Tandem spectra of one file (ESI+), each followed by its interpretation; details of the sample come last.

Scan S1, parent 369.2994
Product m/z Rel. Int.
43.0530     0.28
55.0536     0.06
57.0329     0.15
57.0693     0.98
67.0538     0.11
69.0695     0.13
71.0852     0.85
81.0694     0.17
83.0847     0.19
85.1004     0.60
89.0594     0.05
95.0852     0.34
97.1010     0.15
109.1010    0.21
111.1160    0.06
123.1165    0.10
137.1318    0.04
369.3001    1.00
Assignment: Ion formula C22H41O4+; adduct and structure open. Elutes at 400 s.
Structure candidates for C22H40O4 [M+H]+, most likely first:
[(3S)-2-oxooxolan-3-yl] octadecanoate, CCCCCCCCCCCCCCCCCC(=O)OC1CCOC1=O, p=10%
other, p=90%

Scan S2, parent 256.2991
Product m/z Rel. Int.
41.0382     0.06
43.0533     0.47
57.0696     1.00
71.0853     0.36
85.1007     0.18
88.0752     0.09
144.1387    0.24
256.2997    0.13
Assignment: Peaks explained: 71.0853 C5H11+, 57.0696 C4H9+, 43.0533 C3H7+. Ion formula C17H38N+; adduct and structure open. Elutes at 350 s.

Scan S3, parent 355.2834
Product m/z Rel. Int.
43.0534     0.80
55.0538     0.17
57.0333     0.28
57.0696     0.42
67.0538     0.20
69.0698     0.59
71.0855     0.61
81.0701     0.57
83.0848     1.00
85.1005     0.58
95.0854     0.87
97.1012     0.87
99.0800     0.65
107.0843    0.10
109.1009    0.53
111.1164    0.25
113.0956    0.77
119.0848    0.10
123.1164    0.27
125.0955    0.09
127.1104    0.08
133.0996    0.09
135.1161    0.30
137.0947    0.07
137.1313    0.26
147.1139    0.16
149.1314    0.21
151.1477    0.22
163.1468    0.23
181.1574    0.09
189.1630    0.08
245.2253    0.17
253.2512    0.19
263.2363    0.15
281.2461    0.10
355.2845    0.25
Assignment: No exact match. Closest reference: MG 16:1 ([M+H-H2O]+ 311.2581), shifted by +44.0262 (+C2H4O). That gives C21H39O4+. The scaffold is a hypothesis. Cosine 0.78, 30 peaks. Elutes at 326 s.

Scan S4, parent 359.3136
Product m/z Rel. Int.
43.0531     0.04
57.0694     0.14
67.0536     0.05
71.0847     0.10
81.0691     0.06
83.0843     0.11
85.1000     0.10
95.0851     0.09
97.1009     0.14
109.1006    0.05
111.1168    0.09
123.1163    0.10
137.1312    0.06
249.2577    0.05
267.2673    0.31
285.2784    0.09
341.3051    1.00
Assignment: Peaks explained: 341.3051 C21H41O3+, 267.2673 C18H35O+, 57.0694 C4H9+. C21H42O4, seen as [M+H]+: MG 18:0. Elutes at 388 s.

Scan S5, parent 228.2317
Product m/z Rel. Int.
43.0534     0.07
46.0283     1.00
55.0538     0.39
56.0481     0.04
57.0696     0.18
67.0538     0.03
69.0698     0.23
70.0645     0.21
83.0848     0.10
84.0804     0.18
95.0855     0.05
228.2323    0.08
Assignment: Fragment formulas: 69.0698 C5H9+, 55.0538 C4H7+, 46.0283 CH4NO+. Likely formula C14H29NO ([M+H]+, ion C14H30NO+). Elutes at 368 s.
Structure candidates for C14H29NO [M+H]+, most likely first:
N-tetradecylidenehydroxylamine, CCCCCCCCCCCCCC=NO, p=18%
N-tridecylmethanimine oxide, C=[N+]([O-])CCCCCCCCCCCCC, p=4%
other, p=78%

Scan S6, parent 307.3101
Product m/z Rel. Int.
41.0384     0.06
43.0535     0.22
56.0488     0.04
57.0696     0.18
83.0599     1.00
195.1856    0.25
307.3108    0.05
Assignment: Fragments: 195.1856 C12H23N2+, 83.0599 C4H7N2+, 57.0696 C4H9+, 43.0535 C3H7+. Likely formula C20H39N2 ([M]+, ion C20H39N2+). Elutes at 354 s.
Structure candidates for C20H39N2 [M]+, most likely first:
2-methyl-1,3-dioctylimidazol-1-ium, CCCCCCCCn1cc[n+](CCCCCCCC)c1C, p=18%
other, p=82%

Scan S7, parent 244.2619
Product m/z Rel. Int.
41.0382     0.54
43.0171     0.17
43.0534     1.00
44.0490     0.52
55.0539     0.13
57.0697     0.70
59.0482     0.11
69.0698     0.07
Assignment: Likely formula C15H33NO ([M+H]+, ion C15H34NO+). Elutes at 320 s.
Structure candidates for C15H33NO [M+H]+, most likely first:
2-(tridecan-2-ylamino)ethanol, CCCCCCCCCCCC(C)NCCO, p=45%
2-tridecoxyethanamine, CCCCCCCCCCCCCOCCN, p=5%
other, p=50%

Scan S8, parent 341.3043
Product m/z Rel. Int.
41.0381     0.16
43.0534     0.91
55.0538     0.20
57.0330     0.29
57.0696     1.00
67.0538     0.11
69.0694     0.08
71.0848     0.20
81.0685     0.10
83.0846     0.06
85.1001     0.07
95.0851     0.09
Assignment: Main product ions: 57.0696 C4H9+, 57.0330 C3H5O+, 55.0538 C4H7+, 43.0534 C3H7+. Ion formula C21H41O3+; adduct and structure open. Elutes at 386 s.

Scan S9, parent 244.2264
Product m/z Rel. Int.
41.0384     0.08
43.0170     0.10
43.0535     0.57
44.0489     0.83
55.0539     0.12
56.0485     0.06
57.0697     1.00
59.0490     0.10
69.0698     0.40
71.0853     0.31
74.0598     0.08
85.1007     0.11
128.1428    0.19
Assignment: Ion formula C14H30NO2+; adduct and structure open. Elutes at 320 s.

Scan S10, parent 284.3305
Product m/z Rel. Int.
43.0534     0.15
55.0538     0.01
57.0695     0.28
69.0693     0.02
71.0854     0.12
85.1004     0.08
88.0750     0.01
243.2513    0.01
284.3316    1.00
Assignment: Ion formula C19H42N+; adduct and structure open. Elutes at 376 s.

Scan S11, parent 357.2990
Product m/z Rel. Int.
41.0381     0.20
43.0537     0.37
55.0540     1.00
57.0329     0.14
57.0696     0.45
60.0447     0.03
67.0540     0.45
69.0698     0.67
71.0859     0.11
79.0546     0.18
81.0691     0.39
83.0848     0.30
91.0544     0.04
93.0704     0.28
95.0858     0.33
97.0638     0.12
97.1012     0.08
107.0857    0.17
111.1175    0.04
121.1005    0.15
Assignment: Assigned ions: 69.0698 C5H9+, 55.0540 C4H7+. [M+H]+ of C21H40O4. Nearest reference: MG 18:1; the fit is partial. The spectrum does not separate it from Dihexyl nonanedioate. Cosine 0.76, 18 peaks. Elutes at 313 s.

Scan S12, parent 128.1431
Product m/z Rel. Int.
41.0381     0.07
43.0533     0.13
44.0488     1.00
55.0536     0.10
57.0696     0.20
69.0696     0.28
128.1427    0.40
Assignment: Peaks explained: 69.0696 C5H9+, 57.0696 C4H9+, 44.0488 C2H6N+. Likely formula C8H17N ([M+H]+, ion C8H18N+). Elutes at 328 s.

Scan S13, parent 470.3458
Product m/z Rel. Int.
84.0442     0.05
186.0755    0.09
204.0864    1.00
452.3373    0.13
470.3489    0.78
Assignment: Peaks explained: 452.3373 C26H46NO5+, 204.0864 C8H14NO5+, 186.0755 C8H12NO4+, 84.0442 C4H6NO+. Ion formula C26H48NO6+; adduct and structure open. Elutes at 383 s.
Structure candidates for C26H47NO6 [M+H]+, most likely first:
CCCCCCCCCCCCCCCCCC(=O)OCC(O)COC(=O)C1CCC(=O)N1, p=14%
CCCCCCCCCCCCCCCCCC(=O)N(CCO)CCC(=CC(=O)O)C(=O)O, p=5%
CCCCCCCCCCCCCCCCCC(=O)N(CCO)CCOC(=O)C=CC(=O)O, p=3%
other, p=78%

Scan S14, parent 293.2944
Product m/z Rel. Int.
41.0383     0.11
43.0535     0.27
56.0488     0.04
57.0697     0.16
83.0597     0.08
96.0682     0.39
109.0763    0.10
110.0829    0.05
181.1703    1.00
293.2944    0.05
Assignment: Assigned ions: 181.1703 C11H21N2+, 109.0763 C6H9N2+, 83.0597 C4H7N2+, 57.0697 C4H9+, 43.0535 C3H7+, 41.0383 C3H5+. Ion formula C19H37N2+; adduct and structure open. Elutes at 333 s.
Structure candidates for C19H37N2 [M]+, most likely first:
2-heptyl-1-methyl-3-octylimidazol-1-ium, CCCCCCCCn1cc[n+](C)c1CCCCCCC, p=39%
other, p=61%

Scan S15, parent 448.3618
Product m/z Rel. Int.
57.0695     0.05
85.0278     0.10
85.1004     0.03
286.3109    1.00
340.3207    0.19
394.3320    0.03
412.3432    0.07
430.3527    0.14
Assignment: Assigned ions: 340.3207 C21H42NO2+, 286.3109 C18H40NO+. Likely formula C24H49NO6 ([M+H]+, ion C24H50NO6+). Elutes at 350 s.
Structure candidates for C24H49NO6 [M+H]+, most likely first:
CCCCCCCCCCCCCCCCCCN(O)C1OC(CO)C(O)C(O)C1O (in silico), p=8%
CCCCCCCCCCCCCCCCN(CCO)C1OC(CO)C(O)C(O)C1O (in silico), p=7%
2-(hydroxymethyl)-6-(octadecoxyamino)oxane-3,4,5-triol, CCCCCCCCCCCCCCCCCCONC1OC(CO)C(O)C(O)C1O, p=5%
other, p=80%

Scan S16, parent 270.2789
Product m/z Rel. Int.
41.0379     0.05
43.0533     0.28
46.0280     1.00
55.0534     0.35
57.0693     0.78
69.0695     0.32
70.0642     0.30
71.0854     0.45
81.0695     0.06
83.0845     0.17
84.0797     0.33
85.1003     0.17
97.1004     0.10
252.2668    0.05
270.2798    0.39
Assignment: Main product ions: 71.0854 C5H11+, 57.0693 C4H9+, 55.0534 C4H7+, 46.0280 CH4NO+. Likely formula C17H35NO ([M+H]+, ion C17H36NO+). Elutes at 399 s.

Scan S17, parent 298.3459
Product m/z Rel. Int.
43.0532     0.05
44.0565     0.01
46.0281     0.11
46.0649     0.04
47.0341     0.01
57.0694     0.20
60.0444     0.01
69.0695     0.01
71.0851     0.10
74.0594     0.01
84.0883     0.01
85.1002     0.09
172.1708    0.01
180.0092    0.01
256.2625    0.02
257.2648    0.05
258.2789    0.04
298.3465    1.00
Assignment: Ion formula C20H44N+; adduct and structure open. Elutes at 395 s.

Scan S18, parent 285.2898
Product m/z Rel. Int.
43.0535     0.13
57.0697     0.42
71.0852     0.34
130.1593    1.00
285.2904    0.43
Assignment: Fragments: 130.1593 C8H20N+, 57.0697 C4H9+. Likely formula C17H36N2O ([M+H]+, ion C17H37N2O+). Elutes at 352 s.
Structure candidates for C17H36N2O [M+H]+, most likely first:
1,3-dioctylurea, CCCCCCCCNC(=O)NCCCCCCCC, p=17%
other, p=83%

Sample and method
Acquired on: 6540 Q-TOF LC/MS
Run type: blank
Dataset: Phaeobacter and mutant time series 17 and 72 hours
